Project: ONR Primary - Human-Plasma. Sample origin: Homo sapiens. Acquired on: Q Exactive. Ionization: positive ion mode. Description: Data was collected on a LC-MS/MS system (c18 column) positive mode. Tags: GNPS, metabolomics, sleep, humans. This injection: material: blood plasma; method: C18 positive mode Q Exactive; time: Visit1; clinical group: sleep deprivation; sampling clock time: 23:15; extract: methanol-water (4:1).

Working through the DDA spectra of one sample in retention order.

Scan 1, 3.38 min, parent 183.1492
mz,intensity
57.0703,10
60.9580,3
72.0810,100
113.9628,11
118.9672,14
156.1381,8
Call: Ion formula C10H19N2O+; adduct and structure open.
Peaks:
  m/z 156.1381 C9H18NO+ (HCN lost)
  m/z 72.0810 C4H10N+
  m/z 57.0703 C4H9+

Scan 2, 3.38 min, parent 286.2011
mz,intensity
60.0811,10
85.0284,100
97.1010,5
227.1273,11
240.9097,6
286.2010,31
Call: acylcarnitine; CAR 8:1; C15H27NO4; [M+H]+.
Peaks:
  m/z 286.2010 C15H28NO4+ precursor
  m/z 227.1273 C12H19O4+ (C3H9N lost)
  m/z 97.1010 C7H13+
  m/z 85.0284 C4H5O2+
  m/z 60.0811 C3H10N+

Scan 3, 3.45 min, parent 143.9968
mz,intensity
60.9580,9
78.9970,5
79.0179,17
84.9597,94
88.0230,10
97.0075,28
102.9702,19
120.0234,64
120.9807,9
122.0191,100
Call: Not annotated.

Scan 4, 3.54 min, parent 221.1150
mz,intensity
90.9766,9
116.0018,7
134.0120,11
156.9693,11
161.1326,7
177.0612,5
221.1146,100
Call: Unassigned.

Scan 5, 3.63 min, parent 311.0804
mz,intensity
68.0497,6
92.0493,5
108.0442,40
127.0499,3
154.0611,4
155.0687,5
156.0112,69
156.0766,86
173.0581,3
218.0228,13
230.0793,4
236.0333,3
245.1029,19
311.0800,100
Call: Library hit: Sulfadimethoxine; C12H14N4O4S; [M+H]+; COc1cc(NS(=O)(=O)c2ccc(N)cc2)nc(OC)n1. Ambiguous: Sulfadoxine (COc1ncnc(NS(=O)(=O)c2ccc(N)cc2)c1OC) fits too.
Peaks:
  m/z 311.0800 C12H15N4O4S+ precursor
  m/z 245.1029 C12H13N4O2+ (H2O2S lost)
  m/z 218.0228 C6H8N3O4S+ (C6H7N lost)
  m/z 156.0766 C6H10N3O2+
  m/z 156.0112 C6H6NO2S+
  m/z 154.0611 C6H8N3O2+
  m/z 127.0499 C5H7N2O2+
  m/z 108.0442 C6H6NO+
  m/z 92.0493 C6H6N+

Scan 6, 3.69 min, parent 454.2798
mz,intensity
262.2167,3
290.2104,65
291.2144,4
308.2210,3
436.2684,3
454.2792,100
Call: Ion C24H40NO7+, likely [M+H]+ of C24H39NO7; structure open.
Peaks:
  m/z 454.2792 C24H40NO7+ precursor
  m/z 308.2210 C18H30NO3+
  m/z 290.2104 C18H28NO2+
  m/z 262.2167 C17H28NO+

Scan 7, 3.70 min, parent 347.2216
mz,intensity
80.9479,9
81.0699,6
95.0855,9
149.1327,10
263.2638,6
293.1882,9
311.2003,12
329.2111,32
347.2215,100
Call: Ion formula C21H31O4+; adduct and structure open.
Chance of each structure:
  Tetrahydrocortisone, CC12CCC(O)CC1CCC1C2C(=O)CC2(C)C1CCC2(O)C(=O)CO as [M+H-H2O]+, p=0.30
  CC12CCCC=C1CCC1C2C(=O)CC2(C)C1CCC2(O)C(=O)CO as [M+H]+, p=0.25
  2beta,21-Dihydroxypregn-4-ene-3,20-dione, CC12CC(O)C(=O)C=C1CCC1C2CCC2(C)C(C(=O)CO)CCC12 as [M+H]+, p=0.06
  CC12CCCC1C1CCC3=CC(=O)C(C(=O)CO)CC3(CO)C1CC2 as [M+H]+, p=0.05
  not listed, p=0.34
Peaks:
  m/z 347.2215 C21H31O4+ precursor
  m/z 329.2111 C21H29O3+ (H2O lost)
  m/z 311.2003 C21H27O2+ (2 H2O lost)
  m/z 149.1327 C11H17+
  m/z 95.0855 C7H11+
  m/z 81.0699 C6H9+

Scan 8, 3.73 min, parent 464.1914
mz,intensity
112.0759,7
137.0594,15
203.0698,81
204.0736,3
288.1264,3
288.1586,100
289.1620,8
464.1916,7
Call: Ion C23H30NO9+, likely [M+H]+ of C23H29NO9; structure open. Likely class: Organooxygen compounds.
Chance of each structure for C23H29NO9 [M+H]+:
  COc1cc(C=CC=CC(=O)N2CCCCC2)ccc1OC1OC(C(=O)O)C(O)C(O)C1O (in silico), p=0.21
  COc1ccc(C=CC=CC(=O)N2CCCCC2)cc1OC1OC(C(=O)O)C(O)C(O)C1O (in silico), p=0.03
  not listed, p=0.76
Peaks:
  m/z 464.1916 C23H30NO9+ precursor
  m/z 288.1586 C17H22NO3+
  m/z 203.0698 C12H11O3+
  m/z 137.0594 C8H9O2+
  m/z 112.0759 C6H10NO+

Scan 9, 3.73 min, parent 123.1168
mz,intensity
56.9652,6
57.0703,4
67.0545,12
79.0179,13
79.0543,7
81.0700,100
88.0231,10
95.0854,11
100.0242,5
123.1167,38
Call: Ion formula C9H15+; adduct and structure open.
Peaks:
  m/z 123.1167 C9H15+ precursor
  m/z 95.0854 C7H11+ (C2H4 lost)
  m/z 81.0700 C6H9+ (C3H6 lost)
  m/z 79.0543 C6H7+ (C3H8 lost)
  m/z 67.0545 C5H7+ (C4H8 lost)

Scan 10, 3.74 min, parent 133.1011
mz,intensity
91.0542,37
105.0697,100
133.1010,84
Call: Ion formula C10H13+; adduct and structure open.
Peaks:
  m/z 133.1010 C10H13+ precursor
  m/z 105.0697 C8H9+ (C2H4 lost)
  m/z 91.0542 C7H7+ (C3H6 lost)

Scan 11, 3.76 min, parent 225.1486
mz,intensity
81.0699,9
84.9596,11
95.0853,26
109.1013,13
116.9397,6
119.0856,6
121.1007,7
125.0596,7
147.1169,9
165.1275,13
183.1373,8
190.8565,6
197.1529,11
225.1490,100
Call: Ion formula C13H21O3+; adduct and structure open.
Peaks:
  m/z 225.1490 C13H21O3+ precursor
  m/z 197.1529 C12H21O2+ (CO lost)
  m/z 183.1373 C11H19O2+ (C2H2O lost)
  m/z 165.1275 C11H17O+ (C2H4O2 lost)
  m/z 147.1169 C11H15+ (C2H6O3 lost)
  m/z 125.0596 C7H9O2+
  m/z 121.1007 C9H13+
  m/z 119.0856 C9H11+
  m/z 109.1013 C8H13+
  m/z 95.0853 C7H11+
  m/z 81.0699 C6H9+

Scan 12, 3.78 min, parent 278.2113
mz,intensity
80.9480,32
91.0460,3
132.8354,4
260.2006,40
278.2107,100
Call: Ion formula C17H28NO2+; adduct and structure open.
Peaks:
  m/z 278.2107 C17H28NO2+ precursor
  m/z 260.2006 C17H26NO+ (H2O lost)

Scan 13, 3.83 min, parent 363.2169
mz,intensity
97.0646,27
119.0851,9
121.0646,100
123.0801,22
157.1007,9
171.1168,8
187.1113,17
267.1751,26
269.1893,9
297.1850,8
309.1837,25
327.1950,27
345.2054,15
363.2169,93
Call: Putatively Hydrocortisone (C21H30O5, [M+H]+): CC12CCC(=O)C=C1CCC1C2C(O)CC2(C)C1CCC2(O)C(=O)CO.
Peaks:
  m/z 363.2169 C21H31O5+ precursor
  m/z 345.2054 C21H29O4+ (H2O lost)
  m/z 327.1950 C21H27O3+ (2 H2O lost)
  m/z 309.1837 C21H25O2+ (3 H2O lost)
  m/z 297.1850 C20H25O2+ (CH6O3 lost)
  m/z 269.1893 C19H25O+ (C2H6O4 lost)
  m/z 187.1113 C13H15O+
  m/z 171.1168 C13H15+
  m/z 157.1007 C12H13+
  m/z 123.0801 C8H11O+
  m/z 121.0646 C8H9O+
  m/z 119.0851 C9H11+
  m/z 97.0646 C6H9O+

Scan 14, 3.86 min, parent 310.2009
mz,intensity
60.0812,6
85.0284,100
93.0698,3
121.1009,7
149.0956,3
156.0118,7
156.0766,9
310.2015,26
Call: CAR 10:3, C17H27NO4, [M+H]+; acylcarnitine by its class-specific fragments.
Peaks:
  m/z 310.2015 C17H28NO4+ precursor
  m/z 121.1009 C9H13+
  m/z 85.0284 C4H5O2+
  m/z 60.0812 C3H10N+

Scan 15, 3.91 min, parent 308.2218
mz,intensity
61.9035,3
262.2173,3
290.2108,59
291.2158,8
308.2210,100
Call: Ion C18H30NO3+, likely [M+H]+ of C18H29NO3; structure open.
Chance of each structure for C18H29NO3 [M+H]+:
  1-hydroxy-12-(5-hydroxy-6-methylpyridin-2-yl)dodecan-6-one, Cc1nc(CCCCCCC(=O)CCCCCO)ccc1O, p=0.06
  12-(4-hydroxyanilino)dodecanoic acid, O=C(O)CCCCCCCCCCCNc1ccc(O)cc1, p=0.04
  O=C(O)CC1(CN2CC3(CCCCC3)CC2=O)CCCCC1, p=0.03
  not listed, p=0.87
Peaks:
  m/z 308.2210 C18H30NO3+ precursor
  m/z 290.2108 C18H28NO2+ (H2O lost)
  m/z 262.2173 C17H28NO+ (CH2O2 lost)

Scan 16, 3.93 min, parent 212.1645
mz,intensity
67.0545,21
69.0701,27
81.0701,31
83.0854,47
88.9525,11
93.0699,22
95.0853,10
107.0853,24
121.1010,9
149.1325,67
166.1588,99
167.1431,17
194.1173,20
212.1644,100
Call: Ion formula C12H22NO2+; adduct and structure open.
Peaks:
  m/z 212.1644 C12H22NO2+ precursor
  m/z 167.1431 C11H19O+ (CH3NO lost)
  m/z 166.1588 C11H20N+ (CH2O2 lost)
  m/z 149.1325 C11H17+ (CH5NO2 lost)
  m/z 121.1010 C9H13+ (C3H9NO2 lost)
  m/z 107.0853 C8H11+
  m/z 95.0853 C7H11+
  m/z 93.0699 C7H9+
  m/z 83.0854 C6H11+
  m/z 81.0701 C6H9+
  m/z 69.0701 C5H9+
  m/z 67.0545 C5H7+

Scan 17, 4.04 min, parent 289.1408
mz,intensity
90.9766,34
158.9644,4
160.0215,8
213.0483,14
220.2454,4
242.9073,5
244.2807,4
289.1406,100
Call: No annotation.

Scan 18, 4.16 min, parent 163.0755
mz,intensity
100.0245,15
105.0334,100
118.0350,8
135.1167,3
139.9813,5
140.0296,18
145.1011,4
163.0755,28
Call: Ion formula C10H11O2+; adduct and structure open.
Chance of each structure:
  3-hydroxypropyl benzoate, O=C(OCCCO)c1ccccc1 as [M+H-H2O]+, p=0.05
  Benzoylacetone, CC(=O)CC(=O)c1ccccc1 as [M+H]+, p=0.05
  Allyl benzoate, C=CCOC(=O)c1ccccc1 as [M+H]+, p=0.04
  not listed, p=0.86
Peaks:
  m/z 163.0755 C10H11O2+ precursor
  m/z 105.0334 C7H5O+ (C3H6O lost)

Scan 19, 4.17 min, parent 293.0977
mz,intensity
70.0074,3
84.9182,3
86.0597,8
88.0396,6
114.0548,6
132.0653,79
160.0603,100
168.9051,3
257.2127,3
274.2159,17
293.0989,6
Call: Level 2: EDTA | C10H16N2O8 | [M+H]+ | O=C(O)CN(CCN(CC(=O)O)CC(=O)O)CC(=O)O.
Peaks:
  m/z 293.0989 C10H17N2O8+ precursor
  m/z 160.0603 C6H10NO4+ (*CCN(CC(=O)O)CC(=O)O)
  m/z 132.0653 C5H10NO3+
  m/z 114.0548 C5H8NO2+
  m/z 88.0396 C3H6NO2+
  m/z 86.0597 C4H8NO+

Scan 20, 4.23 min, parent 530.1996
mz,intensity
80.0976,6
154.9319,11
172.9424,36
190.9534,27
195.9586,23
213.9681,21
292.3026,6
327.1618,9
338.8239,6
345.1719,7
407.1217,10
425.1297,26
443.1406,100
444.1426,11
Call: No confident match or formula.

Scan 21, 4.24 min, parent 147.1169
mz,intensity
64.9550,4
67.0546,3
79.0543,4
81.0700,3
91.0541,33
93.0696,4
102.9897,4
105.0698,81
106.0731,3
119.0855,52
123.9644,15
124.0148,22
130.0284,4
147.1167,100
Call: Ion formula C11H15+; adduct and structure open.
Peaks:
  m/z 147.1167 C11H15+ precursor
  m/z 119.0855 C9H11+ (C2H4 lost)
  m/z 105.0698 C8H9+ (C3H6 lost)
  m/z 93.0696 C7H9+ (C4H6 lost)
  m/z 91.0541 C7H7+ (C4H8 lost)
  m/z 81.0700 C6H9+ (C5H6 lost)
  m/z 79.0543 C6H7+ (C5H8 lost)
  m/z 67.0546 C5H7+ (C6H8 lost)

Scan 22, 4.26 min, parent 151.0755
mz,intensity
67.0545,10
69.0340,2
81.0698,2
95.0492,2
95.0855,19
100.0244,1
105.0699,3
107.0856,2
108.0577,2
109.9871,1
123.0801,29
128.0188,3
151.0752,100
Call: Ion C9H11O2+, likely [M+H]+ of C9H10O2; structure open.
Chance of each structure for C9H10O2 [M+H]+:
  2-Ethyl-4-(2-furanyl)-2-propenal, CCC(C=O)=Cc1ccco1, p=0.12
  2-methyl-3-(3-methylfuran-2-yl)prop-2-enal, CC(C=O)=Cc1occc1C, p=0.06
  not listed, p=0.82
Peaks:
  m/z 151.0752 C9H11O2+ precursor
  m/z 123.0801 C8H11O+ (CO lost)
  m/z 107.0856 C8H11+ (CO2 lost)
  m/z 105.0699 C8H9+ (CH2O2 lost)
  m/z 95.0855 C7H11+ (C2O2 lost)
  m/z 95.0492 C6H7O+ (C3H4O lost)
  m/z 81.0698 C6H9+ (C3H2O2 lost)
  m/z 69.0340 C4H5O+ (C5H6O lost)
  m/z 67.0545 C5H7+ (C4H4O2 lost)

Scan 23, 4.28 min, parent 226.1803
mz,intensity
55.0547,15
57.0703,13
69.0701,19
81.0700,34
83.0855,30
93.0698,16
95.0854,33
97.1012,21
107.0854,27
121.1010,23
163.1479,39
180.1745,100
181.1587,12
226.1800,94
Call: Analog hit: FA 13:1;O2 | [M+H-H2O]+ | delta -0.9840 | +HN -O. 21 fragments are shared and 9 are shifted. Ion formula C13H24NO2+. Suggests O replaced by NH (such as acid to amide). Treat the relationship as a lead only.
Peaks:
  m/z 226.1800 C13H24NO2+ precursor
  m/z 181.1587 C12H21O+ (CH3NO lost)
  m/z 180.1745 C12H22N+ (CH2O2 lost)
  m/z 163.1479 C12H19+ (CH5NO2 lost)
  m/z 121.1010 C9H13+
  m/z 107.0854 C8H11+
  m/z 97.1012 C7H13+
  m/z 95.0854 C7H11+
  m/z 93.0698 C7H9+
  m/z 83.0855 C6H11+
  m/z 81.0700 C6H9+
  m/z 69.0701 C5H9+
  m/z 57.0703 C4H9+
  m/z 55.0547 C4H7+

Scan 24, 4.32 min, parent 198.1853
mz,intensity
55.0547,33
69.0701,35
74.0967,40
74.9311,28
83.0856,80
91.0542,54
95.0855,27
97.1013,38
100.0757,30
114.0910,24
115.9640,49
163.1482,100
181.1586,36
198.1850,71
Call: Ion formula C12H24NO+; adduct and structure open.
Chance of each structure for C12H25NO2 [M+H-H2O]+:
  3-hydroxydodecanamide, CCCCCCCCCC(O)CC(N)=O, p=0.07
  CCCCCCC(O)CCCCC(N)=O (in silico), p=0.03
  not listed, p=0.90
Peaks:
  m/z 198.1850 C12H24NO+ precursor
  m/z 181.1586 C12H21O+ (NH3 lost)
  m/z 163.1482 C12H19+ (H2O + NH3 lost)
  m/z 114.0910 C6H12NO+ (C6H12 lost)
  m/z 100.0757 C5H10NO+ (C7H14 lost)
  m/z 97.1013 C7H13+
  m/z 95.0855 C7H11+
  m/z 91.0542 C7H7+
  m/z 83.0856 C6H11+
  m/z 74.0967 C4H12N+
  m/z 69.0701 C5H9+
  m/z 55.0547 C4H7+

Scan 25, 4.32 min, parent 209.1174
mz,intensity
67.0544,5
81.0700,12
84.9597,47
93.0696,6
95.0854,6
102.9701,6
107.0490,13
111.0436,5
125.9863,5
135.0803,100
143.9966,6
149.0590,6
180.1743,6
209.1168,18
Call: Ion formula C12H17O3+; adduct and structure open.
Peaks:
  m/z 209.1168 C12H17O3+ precursor
  m/z 149.0590 C9H9O2+ (C3H8O lost)
  m/z 135.0803 C9H11O+ (C3H6O2 lost)
  m/z 111.0436 C6H7O2+ (C6H10O lost)
  m/z 107.0490 C7H7O+
  m/z 95.0854 C7H11+
  m/z 93.0696 C7H9+
  m/z 81.0700 C6H9+
  m/z 67.0544 C5H7+

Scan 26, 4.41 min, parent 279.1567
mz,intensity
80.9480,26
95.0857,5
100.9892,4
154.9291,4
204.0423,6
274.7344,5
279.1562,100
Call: Unassigned.

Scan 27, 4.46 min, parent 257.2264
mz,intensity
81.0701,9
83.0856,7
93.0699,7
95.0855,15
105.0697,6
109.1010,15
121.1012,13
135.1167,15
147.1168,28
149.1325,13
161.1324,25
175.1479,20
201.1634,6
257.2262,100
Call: Ion formula C19H29+; adduct and structure open. Likely class: Steroids and steroid derivatives.
Chance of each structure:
  Androstane-3,17-diol, CC12CCC3C(CCC4CC(O)CCC43C)C1CCC2O as [M+H-2H2O]+, p=0.17
  CC12CCCC1C1CC=C3CC(O)CCC3(C)C1CC2 as [M+H-H2O]+, p=0.09
  CC12CCCC=C1CCC1C2CCC2(C)C(O)CCC12 as [M+H-H2O]+, p=0.09
  not listed, p=0.65
Peaks:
  m/z 257.2262 C19H29+ precursor
  m/z 201.1634 C15H21+ (C4H8 lost)
  m/z 175.1479 C13H19+ (C6H10 lost)
  m/z 161.1324 C12H17+ (C7H12 lost)
  m/z 149.1325 C11H17+
  m/z 147.1168 C11H15+
  m/z 135.1167 C10H15+
  m/z 121.1012 C9H13+
  m/z 109.1010 C8H13+
  m/z 105.0697 C8H9+
  m/z 95.0855 C7H11+
  m/z 93.0699 C7H9+
  m/z 83.0856 C6H11+
  m/z 81.0701 C6H9+

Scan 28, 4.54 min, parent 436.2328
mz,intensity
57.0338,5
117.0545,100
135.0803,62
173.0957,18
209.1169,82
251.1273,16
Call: Ion C23H34NO7+, likely [M+NH4]+ of C23H30O7; structure open. Likely class: Benzene and substituted derivatives.
Chance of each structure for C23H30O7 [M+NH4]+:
  CC(=O)OCC(O)COc1ccc(C(C)(C)c2ccc(OCC(O)CO)cc2)cc1 (in silico), p=0.20
  CC(=O)OC(CO)COc1ccc(C(C)(C)c2ccc(OCC(O)CO)cc2)cc1 (in silico), p=0.04
  not listed, p=0.76
Peaks:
  m/z 251.1273 C14H19O4+
  m/z 209.1169 C12H17O3+
  m/z 173.0957 C12H13O+
  m/z 135.0803 C9H11O+
  m/z 117.0545 C5H9O3+
  m/z 57.0338 C3H5O+

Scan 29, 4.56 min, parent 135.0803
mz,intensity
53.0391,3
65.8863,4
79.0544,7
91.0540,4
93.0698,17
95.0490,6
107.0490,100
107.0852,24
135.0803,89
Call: Ion formula C9H11O+; adduct and structure open.
Peaks:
  m/z 135.0803 C9H11O+ precursor
  m/z 107.0852 C8H11+ (CO lost)
  m/z 107.0490 C7H7O+ (C2H4 lost)
  m/z 95.0490 C6H7O+ (C3H4 lost)
  m/z 93.0698 C7H9+ (C2H2O lost)
  m/z 91.0540 C7H7+ (C2H4O lost)
  m/z 79.0544 C6H7+ (C3H4O lost)

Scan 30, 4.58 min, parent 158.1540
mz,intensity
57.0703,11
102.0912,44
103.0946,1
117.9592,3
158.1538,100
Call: Ion C9H20NO+, likely [M+H]+ of C9H19NO; structure open.
Peaks:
  m/z 158.1538 C9H20NO+ precursor
  m/z 102.0912 C5H12NO+ (C4H8 lost)
  m/z 57.0703 C4H9+
